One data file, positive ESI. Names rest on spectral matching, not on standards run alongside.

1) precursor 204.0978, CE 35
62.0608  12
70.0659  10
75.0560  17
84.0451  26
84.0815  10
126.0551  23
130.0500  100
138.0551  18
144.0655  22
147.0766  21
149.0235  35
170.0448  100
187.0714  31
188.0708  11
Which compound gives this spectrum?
Peaks explained: 187.0714 C7H11N2O4+, 130.0500 C5H8NO3+. Likely formula C7H13N3O4 ([M+H]+, ion C7H14N3O4+). Class: Carboxylic acids and derivatives. Retention time: 8.0 min.
Ranked candidates for C7H13N3O4 [M+H]+: Glycyl-L-glutamine, NCC(=O)NC(CCC(N)=O)C(=O)O (15%); something else (85%)

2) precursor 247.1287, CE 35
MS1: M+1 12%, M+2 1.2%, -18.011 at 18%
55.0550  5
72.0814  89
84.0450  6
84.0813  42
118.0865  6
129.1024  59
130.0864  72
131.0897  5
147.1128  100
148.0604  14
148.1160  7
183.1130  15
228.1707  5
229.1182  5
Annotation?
Likely formula C10H18N2O5 ([M+H]+, ion C10H19N2O5+). Class: Carboxylic acids and derivatives. Retention time: 8.0 min.

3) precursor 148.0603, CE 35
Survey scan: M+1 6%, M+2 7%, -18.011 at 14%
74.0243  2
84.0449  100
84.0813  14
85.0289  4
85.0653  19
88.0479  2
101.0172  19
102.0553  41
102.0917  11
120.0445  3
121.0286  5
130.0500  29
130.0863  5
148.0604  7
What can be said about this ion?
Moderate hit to glutamic acid, NC(CCC(=O)O)C(=O)O; C5H9NO4 as [M+H]+. The formula is firmer than the structure. Class: Organic acids and derivatives > Carboxylic acids and derivatives. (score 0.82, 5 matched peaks). Retention time: 8.0 min.

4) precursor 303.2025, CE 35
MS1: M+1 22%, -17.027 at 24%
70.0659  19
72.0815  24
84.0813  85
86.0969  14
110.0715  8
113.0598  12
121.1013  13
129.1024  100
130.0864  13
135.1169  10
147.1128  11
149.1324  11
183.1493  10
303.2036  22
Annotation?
Fragments: 129.1024 C6H13N2O+, 84.0813 C5H10N+, 72.0815 C4H10N+. Likely formula C13H26N4O4 ([M+H]+, ion C13H27N4O4+). Retention time: 8.0 min.

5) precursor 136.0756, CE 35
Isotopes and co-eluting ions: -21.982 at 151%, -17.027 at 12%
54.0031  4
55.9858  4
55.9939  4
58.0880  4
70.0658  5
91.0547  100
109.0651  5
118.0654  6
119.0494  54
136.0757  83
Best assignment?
The ion is C8H10NO+. May be an in-source fragment. Retention time: 8.0 min.

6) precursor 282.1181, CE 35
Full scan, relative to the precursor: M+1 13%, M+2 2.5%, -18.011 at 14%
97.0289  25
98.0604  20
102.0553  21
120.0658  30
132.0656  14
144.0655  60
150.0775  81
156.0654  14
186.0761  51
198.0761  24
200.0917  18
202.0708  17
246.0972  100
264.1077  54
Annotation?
The ion is C10H20NO8+. Retention time: 8.0 min.

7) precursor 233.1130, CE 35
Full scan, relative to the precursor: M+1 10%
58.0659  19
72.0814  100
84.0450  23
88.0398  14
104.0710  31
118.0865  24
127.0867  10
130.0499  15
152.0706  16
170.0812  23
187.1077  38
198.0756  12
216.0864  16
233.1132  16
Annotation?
Likely formula C9H16N2O5 ([M+H]+, ion C9H17N2O5+). Class: Carboxylic acids and derivatives. Retention time: 8.0 min.

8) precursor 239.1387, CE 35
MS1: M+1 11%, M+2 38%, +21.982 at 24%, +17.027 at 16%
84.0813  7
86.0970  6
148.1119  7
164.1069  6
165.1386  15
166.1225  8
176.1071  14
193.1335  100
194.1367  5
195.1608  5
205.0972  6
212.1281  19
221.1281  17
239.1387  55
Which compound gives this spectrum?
Fragments: 221.1281 C12H17N2O2+, 212.1281 C11H18NO3+, 193.1335 C11H17N2O+, 176.1071 C11H14NO+, 166.1225 C10H16NO+, 165.1386 C10H17N2+. The ion is C12H19N2O3+. Class: Carboxylic acids and derivatives. Retention time: 8.0 min.
Ranked candidates for C12H18N2O3 [M+H]+: O=C(O)C1C2CNCC(C2)C2CCCC(=O)N21 (4%); 2-amino-6-(2-formyl-5-methylpyrrol-1-yl)hexanoic acid, Cc1ccc(C=O)n1CCCCC(N)C(=O)O (in silico) (4%); O=C(O)C1CC2(CN1)CC1(CCCC1)NC2=O (3%); something else (89%)

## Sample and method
Species: Bacteroides thetaiotaomicron
Instrument: Thermo Q-Exactive HF
Preparation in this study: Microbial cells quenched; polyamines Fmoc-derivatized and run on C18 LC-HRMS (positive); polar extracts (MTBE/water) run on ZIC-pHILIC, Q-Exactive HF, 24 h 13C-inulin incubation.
Sample: treatment: 13C-labelled inulin tracer; time: 24 h; strain: ATCC 29148; method: HILIC-HRMS; material: microbial cells
Data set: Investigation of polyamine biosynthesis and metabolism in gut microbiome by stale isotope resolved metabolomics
